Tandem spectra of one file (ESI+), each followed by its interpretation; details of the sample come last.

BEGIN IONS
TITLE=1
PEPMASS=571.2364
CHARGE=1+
69.0338 2 C4H5O+
78.1046 2
87.0443 2 C4H7O2+
89.0596 2 C4H9O2+
95.0851 3 C7H11+
101.0597 8 C5H9O2+
165.8761 2
195.0628 14 C8H12NaO4+
209.0789 14 C9H14NaO4+
213.0736 13 C8H14NaO5+
214.7599 2
262.1522 3
264.9957 2 C9H6NaO8+
281.0989 23 C12H18NaO6+
295.1145 21 C13H20NaO6+
299.1112 15
367.1392 8 C18H23O8+
381.1509 16 C17H26NaO8+
385.1464 27 C16H26NaO9+
467.1906 12
471.1827 8 C20H32NaO11+
571.2362 100 C25H40NaO13+ (precursor)
END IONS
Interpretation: C25H40NaO13+; most likely C25H40O13 as [M+Na]+. No structure assigned. Likely class: Carboxylic acids and derivatives. tR 215 s.
Candidates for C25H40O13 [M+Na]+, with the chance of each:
  COC(=O)CC(C)OC(=O)CC(C)OC(=O)CC(C)OC(=O)CC(C)OC(=O)CC(C)OC(=O)CC(C)O (in silico): 0.18
  CCC(O)C(=O)OC(CC)C(=O)OC(CC)C(=O)OC(CC)C(=O)OC(CC)C(=O)OC(CC)C(=O)OC: 0.04
  none of these: 0.78

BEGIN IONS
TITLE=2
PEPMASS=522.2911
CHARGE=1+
59.0495 5 C3H7O+
69.0338 100 C4H5O+
83.0493 32 C5H7O+
87.0441 16 C4H7O2+
101.0598 21 C5H9O2+
119.0704 10 C5H11O3+
155.0703 38 C8H11O3+
169.0859 20 C9H13O3+
173.0808 11 C8H13O4+
187.0965 10 C9H15O4+
201.1123 4 C10H17O4+
205.1076 7 C9H17O5+
255.1224 4 C13H19O5+
259.1179 6 C12H19O6+
273.1325 10 C13H21O6+
287.1487 4
291.1435 3
305.1593 8 C14H25O7+
391.1971 5 C18H31O9+
492.4050 14
493.4072 4
522.2926 4 C24H44NO11+ (precursor)
END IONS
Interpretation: C24H44NO11+; most likely C24H40O11 as [M+NH4]+. No structure assigned. Likely class: Carboxylic acids and derivatives. tR 217 s.

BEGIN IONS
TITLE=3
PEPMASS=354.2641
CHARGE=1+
55.0548 5 C4H7+
67.0547 5 C5H7+
69.0703 6 C5H9+
72.0811 76 C4H10N+
73.0288 5 C3H5O2+
81.0701 14 C6H9+
89.0596 4
91.0543 7 C7H7+
93.0700 6 C7H9+
95.0858 14 C7H11+
97.0649 6 C6H9O+
107.0853 12 C8H11+
111.0445 5 C6H7O2+
131.0858 5 C10H11+
145.1010 5 C11H13+
150.0773 14
195.1384 27 C12H19O2+
230.1402 5
308.2213 100 C18H30NO3+
308.9004 5
309.2262 12
354.2690 4
END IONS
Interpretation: Composition C20H36NO4+; not identified further. tR 208 s.

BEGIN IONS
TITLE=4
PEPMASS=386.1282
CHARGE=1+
74.0967 3 C4H12N+
79.0547 3 C6H7+
81.0701 4 C6H9+
86.0965 5 C5H12N+
88.9474 2
95.0854 2 C7H11+
107.0851 4 C8H11+
108.0443 4 C6H6NO+
118.8861 2
121.1022 2 C9H13+
133.1016 3 C10H13+
156.0114 11 C6H6NO2S+
229.1084 47 C12H13N4O+
230.1167 17
231.1240 28 C12H15N4O+
232.1254 2
293.0717 3 C12H13N4O3S+
311.0814 3
320.1490 4
322.2383 9
323.2418 4
386.1286 100 C18H20N5O3S+ (precursor)
END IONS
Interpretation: C18H20N5O3S+; most likely C18H19N5O3S as [M+H]+. No structure assigned. Likely class: Benzene and substituted derivatives. tR 217 s.
Candidates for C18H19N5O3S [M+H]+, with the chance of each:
  Nc1ccc(S(=O)(=O)Nc2nc3ccccc3nc2N2CCOCC2)cc1: 0.11
  none of these: 0.89

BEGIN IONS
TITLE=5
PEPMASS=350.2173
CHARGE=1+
55.0547 18 C4H7+
69.0702 8 C5H9+
73.0651 7 C4H9O+
81.0700 2
83.0493 50 C5H7O+
87.0441 3
95.0856 2
97.0649 7 C6H9O+
101.0598 45 C5H9O2+
115.0754 100 C6H11O2+
116.0789 2
119.0703 3
129.0910 12 C7H13O2+
133.0860 13 C6H13O3+
183.1019 7 C10H15O3+
201.1118 5 C10H17O4+
215.1278 7 C11H19O4+
233.1387 5 C11H21O5+
END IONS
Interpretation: C16H32NO7+; most likely C16H28O7 as [M+NH4]+. No structure assigned. tR 211 s.

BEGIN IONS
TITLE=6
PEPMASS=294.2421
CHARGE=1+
67.0546 56 C5H7+
71.0858 100 C5H11+
79.0544 36 C6H7+
81.0701 66 C6H9+
93.0700 56 C7H9+
95.0857 50 C7H11+
97.1010 26 C7H13+
99.0805 85 C6H11O+
107.0856 60 C8H11+
109.1012 36 C8H13+
119.0856 28 C9H11+
121.1011 39 C9H13+
125.0961 25 C8H13O+
133.1012 32 C10H13+
135.1169 41 C10H15+
151.1119 62 C10H15O+
161.1326 52 C12H17+
170.1178 95 C9H16NO2+
179.1432 40 C12H19O+
196.1695 34 C12H22NO+
259.2055 39 C18H27O+
277.2158 96 C18H29O2+
END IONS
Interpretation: Composition C18H32NO2+; not identified further. tR 202 s.

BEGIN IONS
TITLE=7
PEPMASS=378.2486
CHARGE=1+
55.0547 19 C4H7+
69.0338 13 C4H5O+
81.0701 6 C6H9+
83.0493 69 C5H7O+
84.0447 6
101.0598 65 C5H9O2+
102.0913 10
115.0754 100 C6H11O2+
119.0705 11 C5H11O3+
123.1171 15 C9H15+
125.0964 6 C8H13O+
129.0914 5 C7H13O2+
133.0860 32 C6H13O3+
179.1048 12
183.1017 10 C10H15O3+
193.1388 8
201.1124 11 C10H17O4+
215.1283 14 C11H19O4+
233.1390 14 C11H21O5+
315.1941 21
343.1917 34
361.2018 12
END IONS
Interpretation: C18H36NO7+; most likely C18H32O7 as [M+NH4]+. No structure assigned. tR 210 s.

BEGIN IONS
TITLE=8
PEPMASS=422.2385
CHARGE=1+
55.0547 12 C4H7+
59.0496 9 C3H7O+
69.0338 67 C4H5O+
73.0650 3
83.0493 100 C5H7O+
87.0442 21 C4H7O2+
101.0598 56 C5H9O2+
105.0546 4
115.0754 44 C6H11O2+
119.0704 9 C5H11O3+
133.0862 4 C6H13O3+
155.0703 8 C8H11O3+
169.0860 21 C9H13O3+
173.0809 4
183.1016 6 C10H15O3+
187.0966 12 C9H15O4+
201.1123 8 C10H17O4+
215.1282 6 C11H19O4+
219.1228 5 C10H19O5+
233.1383 3
287.1493 2
319.1751 3
END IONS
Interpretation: C19H36NO9+; most likely C19H32O9 as [M+NH4]+. No structure assigned. Likely class: Carboxylic acids and derivatives. tR 212 s.

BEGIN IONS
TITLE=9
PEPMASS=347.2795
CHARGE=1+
67.0546 35 C5H7+
69.0702 17 C5H9+
81.0701 61 C6H9+
83.0857 13 C6H11+
93.0699 15 C7H9+
95.0856 70 C7H11+
107.0855 15 C8H11+
109.1013 46 C8H13+
121.1012 22 C9H13+
123.1169 27 C9H15+
133.1011 14 C10H13+
135.1169 20 C10H15+
137.1326 12 C10H17+
145.1010 10 C11H13+
147.1164 12 C11H15+
149.1324 11 C11H17+
161.1325 16 C12H17+
243.2107 15 C18H27+
261.2214 34 C18H29O+
279.2315 100 C18H31O2+
280.2355 10
297.2411 9 C18H33O3+
END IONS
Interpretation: C19H39O5+; most likely C19H38O5 as [M+H]+. No structure assigned. Likely class: Fatty Acyls. tR 212 s.
Candidates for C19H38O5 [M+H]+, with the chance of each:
  methyl 9,10,18-trihydroxyoctadecanoate, COC(=O)CCCCCCCC(O)C(O)CCCCCCCCO: 0.04
  9,18-dihydroxy-10-methoxyoctadecanoic acid, COC(CCCCCCCCO)C(O)CCCCCCCC(=O)O: 0.04
  10,18-dihydroxy-9-methoxyoctadecanoic acid, COC(CCCCCCCC(=O)O)C(O)CCCCCCCCO: 0.04
  none of these: 0.88

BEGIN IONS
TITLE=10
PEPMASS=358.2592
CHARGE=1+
71.0862 45 C5H11+
79.0549 36 C6H7+
81.0705 42 C6H9+
93.0704 38 C7H9+
95.0860 46 C7H11+
99.0809 38 C6H11O+
105.0702 40 C8H9+
107.0496 39 C7H7O+
107.0863 37 C8H11+
123.0809 44 C8H11O+
131.0861 40 C10H11+
145.1014 53 C11H13+
151.0761 41 C9H11O2+
155.0316 54
163.1127 37 C11H15O+
175.1123 38 C12H15O+
255.1756 39 C18H23O+
271.1317 38
273.1851 100 C18H25O2+
291.1945 59 C18H27O3+
305.2120 47 C19H29O3+
323.2228 42 C19H31O4+
END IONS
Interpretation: C19H36NO5+; most likely C19H32O5 as [M+NH4]+. No structure assigned. Likely class: Fatty Acyls. tR 198 s.

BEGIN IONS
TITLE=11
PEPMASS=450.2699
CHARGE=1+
55.0548 13 C4H7+
59.0497 6 C3H7O+
69.0338 63 C4H5O+
83.0493 100 C5H7O+
87.0442 15 C4H7O2+
101.0598 64 C5H9O2+
115.0754 47 C6H11O2+
119.0704 17 C5H11O3+
133.0640 4 C9H9O+
133.0860 5 C6H13O3+
155.0707 6 C8H11O3+
169.0864 30 C9H13O3+
183.1008 4 C10H15O3+
187.0967 14 C9H15O4+
201.1124 16 C10H17O4+
205.1075 4
219.1225 14 C10H19O5+
287.1494 4
301.1649 5 C15H25O6+
319.1707 8
447.3501 4
450.2700 11 C21H40NO9+ (precursor)
END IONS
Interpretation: C21H40NO9+; most likely C21H36O9 as [M+NH4]+. No structure assigned. Likely class: Carboxylic acids and derivatives. tR 212 s.

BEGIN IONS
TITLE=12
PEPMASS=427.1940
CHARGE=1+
81.0700 1
123.0417 1
123.1168 2 C9H15+
127.0368 2 C4H8NaO3+
133.0649 6 C9H9O+
209.0786 8 C9H14NaO4+
213.0735 8 C8H14NaO5+
223.0944 30 C10H16NaO4+
227.0892 27 C9H16NaO5+
237.1096 11 C11H18NaO4+
309.1308 5 C14H22NaO6+
313.1259 9 C13H22NaO7+
323.1465 35 C15H24NaO6+
324.1485 1
327.1413 6 C14H24NaO7+
386.0533 1
427.1941 100 C19H32NaO9+ (precursor)
END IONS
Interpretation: C19H32NaO9+; most likely C19H32O9 as [M+Na]+. No structure assigned. tR 213 s.

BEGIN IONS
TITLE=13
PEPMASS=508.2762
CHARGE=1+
59.0497 27 C3H7O+
69.0338 48 C4H5O+
83.0494 6 C5H7O+
87.0441 71 C4H7O2+
89.0603 6 C4H9O2+
91.0544 4 C7H7+
101.0598 100 C5H9O2+
107.0863 6 C8H11+
117.0702 5 C9H9+
118.0867 15
119.0855 98 C9H11+
129.0547 7 C6H9O3+
135.0809 21 C9H11O+
147.0644 5 C6H11O4+
151.0755 38 C9H11O2+
155.0709 8 C8H11O3+
167.0710 16 C9H11O3+
173.0815 18 C8H13O4+
187.0965 50 C9H15O4+
236.1506 20 C10H22NO5+
273.1336 13 C13H21O6+
492.4045 19
END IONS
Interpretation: C23H42NO11+; most likely C23H38O11 as [M+NH4]+. No structure assigned. Likely class: Carboxylic acids and derivatives. tR 198 s.
Candidates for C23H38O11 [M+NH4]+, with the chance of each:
  CCOC(=O)CC(C)OC(=O)CC(C)OC(=O)CC(C)OC(=O)CC(C)OC(=O)CC(C)OC (in silico): 0.12
  none of these: 0.88

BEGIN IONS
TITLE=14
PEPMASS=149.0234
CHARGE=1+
65.0389 4 C5H5+
67.0547 2
67.9353 3
79.0543 2
81.0702 2
86.0261 2
87.0442 7
93.0335 2 C6H5O+
93.0701 7
97.8648 2
105.0335 3 C7H5O+
107.0603 2
107.0857 2
121.0286 20 C7H5O2+
122.0194 8
149.0236 100 C8H5O3+ (precursor)
END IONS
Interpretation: Composition C8H5O3+; not identified further. tR 213 s.

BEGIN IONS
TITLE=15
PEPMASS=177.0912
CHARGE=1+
51.9319 8
55.9349 10
58.0657 14
59.0499 10 C3H7O+
88.0219 11
91.0544 21 C7H7+
95.0495 51 C6H7O+
98.8971 8
107.0855 20 C8H11+
118.0870 13
119.0489 75 C8H7O+
121.1015 9 C9H13+
125.0032 8
128.9511 38
131.0862 57 C10H11+
136.0857 9
146.9615 13
149.0965 100 C10H13O+
153.9366 12
159.1172 13
166.9732 9
177.0916 49 C11H13O2+ (precursor)
END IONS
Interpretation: Composition C11H13O2+; not identified further. tR 199 s.
Candidates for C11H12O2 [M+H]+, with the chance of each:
  2,2-dimethyl-3H-1-benzofuran-5-carbaldehyde, CC1(C)Cc2cc(C=O)ccc2O1: 0.10
  2,2-dimethyl-3H-1-benzofuran-3-carbaldehyde, CC1(C)Oc2ccccc2C1C=O: 0.08
  3,3-dimethyl-2H-1-benzofuran-6-carbaldehyde, CC1(C)COc2cc(C=O)ccc21: 0.07
  none of these: 0.75

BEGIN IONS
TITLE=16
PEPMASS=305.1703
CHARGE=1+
55.0548 19 C4H7+
56.0500 22 C3H6N+
56.0626 9
69.0702 4
81.0701 8 C6H9+
82.0779 8
83.0493 46 C5H7O+
83.0858 8 C6H11+
84.0445 51 C4H6NO+
85.0650 4 C5H9O+
86.0602 17 C4H8NO+
95.0857 4 C7H11+
107.0856 13 C8H11+
109.1013 4
112.0883 4
122.1092 20
123.1169 100 C9H15+
124.0758 4 C7H10NO+
125.0962 29 C8H13O+
139.1118 5 C9H15O+
140.1195 9
170.1178 16 C9H16NO2+
END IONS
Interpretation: The ion is best explained as C13H25N2O6+. tR 201 s.

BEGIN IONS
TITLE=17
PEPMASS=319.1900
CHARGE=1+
55.0548 7 C4H7+
69.0701 10 C5H9+
79.0545 32 C6H7+
81.0700 100 C6H9+
91.0544 8 C7H7+
93.0700 20 C7H9+
97.0648 10 C6H9O+
101.0596 7 C5H9O2+
107.0857 9 C8H11+
109.0649 78 C7H9O+
115.0756 8 C6H11O2+
119.0854 8 C9H11+
129.0700 7 C10H9+
131.0860 9 C10H11+
143.0852 7 C11H11+
147.0808 8 C10H11O+
161.0961 30 C11H13O+
185.0967 8 C13H13O+
241.1571 7
269.1551 8 C18H21O2+
301.1797 37 C19H25O3+
319.1892 46 C19H27O4+ (precursor)
END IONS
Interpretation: Composition C19H27O4+; not identified further. tR 206 s.

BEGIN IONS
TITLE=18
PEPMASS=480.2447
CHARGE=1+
59.0496 27 C3H7O+
69.0338 35 C4H5O+
87.0442 46 C4H7O2+
101.0598 100 C5H9O2+
102.0632 3
119.0703 8 C5H11O3+
155.0702 10 C8H11O3+
173.0809 8 C8H13O4+
187.0966 41 C9H15O4+
205.1078 3
259.1182 2
273.1331 8 C13H21O6+
447.3481 2
END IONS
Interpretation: C21H38NO11+; most likely C21H34O11 as [M+NH4]+. No structure assigned. Likely class: Carboxylic acids and derivatives. tR 198 s.
Candidates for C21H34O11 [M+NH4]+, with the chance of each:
  COC(=O)CC(C)OC(=O)CC(C)OC(=O)CC(C)OC(=O)CC(C)OC(=O)CC(C)O (in silico): 0.12
  COC(C)CC(=O)OC(C)CC(=O)OC(C)CC(=O)OC(C)CC(=O)OC(C)CC(=O)O (in silico): 0.05
  none of these: 0.83

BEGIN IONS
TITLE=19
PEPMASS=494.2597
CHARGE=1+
55.0547 2
59.0496 6 C3H7O+
69.0338 100 C4H5O+
83.0493 29 C5H7O+
87.0442 16 C4H7O2+
101.0598 21 C5H9O2+
115.0754 2
119.0703 7 C5H11O3+
155.0704 20 C8H11O3+
169.0860 13 C9H13O3+
173.0809 7 C8H13O4+
187.0966 6 C9H15O4+
205.1073 4
273.1328 3
305.1593 3
END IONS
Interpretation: C22H40NO11+; most likely C22H36O11 as [M+NH4]+. No structure assigned. Likely class: Carboxylic acids and derivatives. tR 216 s.

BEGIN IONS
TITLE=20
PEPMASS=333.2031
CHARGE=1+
67.0550 13 C5H7+
69.0338 43 C4H5O+
79.0546 17 C6H7+
81.0336 15 C5H5O+
81.0701 84 C6H9+
91.0543 23 C7H7+
93.0700 13 C7H9+
95.0853 17 C7H11+
97.0647 13 C6H9O+
107.0490 15 C7H7O+
107.0852 15 C8H11+
109.0650 100 C7H9O+
109.1013 19 C8H13+
117.0702 19 C9H9+
121.1011 19 C9H13+
131.0857 14 C10H11+
133.1016 18 C10H13+
137.0958 16 C9H13O+
285.1064 14
301.1173 14
315.1952 51
333.2044 91 C18H30NaO4+ (precursor)
END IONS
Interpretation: Composition C18H30NaO4+; not identified further. This ion alone may not settle the call. tR 200 s.

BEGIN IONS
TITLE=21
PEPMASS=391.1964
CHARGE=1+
55.0547 4
57.0704 4
59.0496 10 C3H7O+
69.0338 100 C4H5O+
71.0858 5 C5H11+
83.0493 40 C5H7O+
87.0442 23 C4H7O2+
101.0598 40 C5H9O2+
105.0546 2
115.0755 6 C6H11O2+
119.0704 15 C5H11O3+
149.0235 33 C8H5O3+
155.0704 11 C8H11O3+
167.0341 3
169.0862 10 C9H13O3+
173.0809 5 C8H13O4+
187.0966 6 C9H15O4+
205.1068 5 C9H17O5+
END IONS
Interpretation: C18H31O9+; most likely C18H30O9 as [M+H]+. No structure assigned. Likely class: Carboxylic acids and derivatives. tR 200 s.

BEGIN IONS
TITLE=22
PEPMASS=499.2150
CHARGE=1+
59.0495 3 C3H7O+
101.0596 3 C5H9O2+
195.0629 9 C8H12NaO4+
209.0782 16 C9H14NaO4+
213.0739 3 C8H14NaO5+
221.0351 2
223.0938 9 C10H16NaO4+
281.0989 3 C12H18NaO6+
295.1141 16 C13H20NaO6+
299.1089 31 C12H20NaO7+
309.1304 10 C14H22NaO6+
313.1247 11 C13H22NaO7+
395.1680 19 C18H28NaO8+
399.1643 12
443.6690 2
480.9937 3
499.2151 100 C22H36NaO11+ (precursor)
END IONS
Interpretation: C22H36NaO11+; most likely C22H36O11 as [M+Na]+. No structure assigned. tR 215 s.

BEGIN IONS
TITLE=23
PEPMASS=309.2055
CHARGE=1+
67.0545 69 C5H7+
71.0858 100 C5H11+
79.0546 54 C6H7+
81.0701 91 C6H9+
83.0858 45 C6H11+
93.0701 81 C7H9+
95.0858 63 C7H11+
97.1010 50 C7H13+
99.0805 95 C6H11O+
105.0700 43 C8H9+
107.0856 49 C8H11+
109.1012 53 C8H13+
119.0855 56 C9H11+
121.1014 50 C9H13+
125.0966 51 C8H13O+
133.1014 43 C10H13+
135.1169 56 C10H15+
151.1119 64 C10H15O+
273.1854 43
277.2155 100
291.1948 91 C18H27O3+
309.2039 76 C18H29O4+ (precursor)
END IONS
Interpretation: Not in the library, but it fragments like FA 18:3;O offset by +13.9793 = +O -H2. That gives C18H28O4 ([M+H]+). Suggests CH2 oxidized to a carbonyl. The formula is firmer than the structure. tR 214 s.

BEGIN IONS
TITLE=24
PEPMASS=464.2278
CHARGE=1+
69.0338 24 C4H5O+
74.0967 20
83.0493 7 C5H7O+
85.0286 5 C4H5O2+
87.0442 7 C4H7O2+
91.0542 6 C7H7+
101.0597 6 C5H9O2+
107.0856 8 C8H11+
111.0441 6 C6H7O2+
117.0699 10 C9H9+
119.0857 100 C9H11+
120.0890 5
129.0547 13 C6H9O3+
133.0649 17 C9H9O+
134.0728 8
135.0805 31 C9H11O+
137.0599 7 C8H9O2+
147.0654 7 C6H11O4+
149.0602 5 C9H9O2+
150.0678 8
151.0755 48 C9H11O2+
167.0704 28 C9H11O3+
END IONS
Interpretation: C24H34NO8+; most likely C24H30O8 as [M+NH4]+. No structure assigned. tR 200 s.
Candidates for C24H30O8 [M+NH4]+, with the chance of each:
  COc1ccc(C2OCC3OC(c4ccc(C)c(C)c4)OC(C(O)CO)C3O2)cc1OC: 0.16
  COc1ccc(C2OC3COC(c4ccc(C)c(C)c4)OC3C(C(O)CO)O2)cc1OC: 0.03
  none of these: 0.81

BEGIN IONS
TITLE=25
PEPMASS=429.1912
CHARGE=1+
69.0339 18 C4H5O+
83.0492 6 C5H7O+
85.0285 4 C4H5O2+
105.0698 5 C8H9+
107.0857 4 C8H11+
111.0443 5 C6H7O2+
119.0856 100 C9H11+
120.0889 5
129.0546 6 C6H9O3+
133.0649 39 C9H9O+
134.0684 2
135.0806 8 C9H11O+
147.0652 8 C6H11O4+
149.0600 3
END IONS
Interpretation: Composition C24H29O7+; not identified further. tR 207 s.

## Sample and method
Source given for the study: environmental samples
Acquired on: Q Exactive
Preparation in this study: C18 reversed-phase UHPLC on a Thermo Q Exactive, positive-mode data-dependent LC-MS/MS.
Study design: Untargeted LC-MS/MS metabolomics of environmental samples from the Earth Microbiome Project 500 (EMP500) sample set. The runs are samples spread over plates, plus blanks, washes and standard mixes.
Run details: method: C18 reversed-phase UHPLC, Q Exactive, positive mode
Study: EMP 500 Metabolomics
Repository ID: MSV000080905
